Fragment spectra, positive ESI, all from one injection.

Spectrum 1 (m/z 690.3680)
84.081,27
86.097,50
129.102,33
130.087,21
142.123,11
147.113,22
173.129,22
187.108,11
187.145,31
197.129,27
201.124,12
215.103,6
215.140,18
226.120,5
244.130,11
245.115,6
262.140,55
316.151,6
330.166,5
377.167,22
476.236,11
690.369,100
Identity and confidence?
C29H52N7O12+; most likely C29H51N7O12 as [M+H]+. No structure assigned. (p = 0.99). Elutes at 0.9 min.

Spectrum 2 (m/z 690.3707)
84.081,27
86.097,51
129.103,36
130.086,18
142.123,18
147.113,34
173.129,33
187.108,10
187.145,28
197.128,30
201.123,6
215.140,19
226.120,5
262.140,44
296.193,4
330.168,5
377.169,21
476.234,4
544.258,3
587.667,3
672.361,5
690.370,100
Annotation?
C29H52N7O12+; most likely C29H51N7O12 as [M+H]+. No structure assigned. (p = 0.98). Elutes at 0.9 min.

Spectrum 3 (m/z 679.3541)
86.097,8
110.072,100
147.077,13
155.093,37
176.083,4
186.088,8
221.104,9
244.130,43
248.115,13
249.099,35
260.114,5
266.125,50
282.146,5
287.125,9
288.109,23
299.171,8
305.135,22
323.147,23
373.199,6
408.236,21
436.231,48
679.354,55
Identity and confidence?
Fragments: 244.130 C10H18N3O4+, 155.093 C6H11N4O+, 110.072 C5H8N3+. C29H47N10O9+; most likely C29H46N10O9 as [M+H]+. No structure assigned. Likely class: Polypeptides. (p = 1.00). Elutes at 1.0 min.
Chance of each structure for C29H46N10O9 [M+H]+: 0.42 CC(C)CC(NC(=O)CNC(=O)C(CCC(N)=O)NC(=O)C(N)Cc1cnc[nH]1)C(=O)N1CCCC1C(=O)NC(CCC(N)=O)C(=O)O | 0.05 CCC(C)C(NC(=O)CNC(=O)C(CCC(N)=O)NC(=O)C(N)Cc1cnc[nH]1)C(=O)N1CCCC1C(=O)NC(CCC(N)=O)C(=O)O (in silico) | 0.53 other

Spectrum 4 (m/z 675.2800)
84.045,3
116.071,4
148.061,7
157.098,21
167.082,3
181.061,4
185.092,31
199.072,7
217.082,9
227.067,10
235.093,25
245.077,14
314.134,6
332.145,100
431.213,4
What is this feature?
C27H43N6O14+; most likely C27H42N6O14 as [M+H]+. No structure assigned. Likely class: Polypeptides. (p = 0.97). Elutes at 1.0 min.

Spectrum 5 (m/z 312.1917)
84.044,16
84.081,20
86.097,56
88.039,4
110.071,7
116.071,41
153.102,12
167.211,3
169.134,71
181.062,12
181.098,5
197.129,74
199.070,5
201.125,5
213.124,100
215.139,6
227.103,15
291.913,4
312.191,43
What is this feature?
C15H26N3O4+; most likely C15H25N3O4 as [M+H]+. No structure assigned. (p = 0.81). Elutes at 1.0 min.

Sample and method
Species: Bacillus subtilis
Mass spectrometer: Q Exactive
Sample metadata: medium: LB; material: whole cells
Title: Bacilus subtilis fungus interaction II
Tags: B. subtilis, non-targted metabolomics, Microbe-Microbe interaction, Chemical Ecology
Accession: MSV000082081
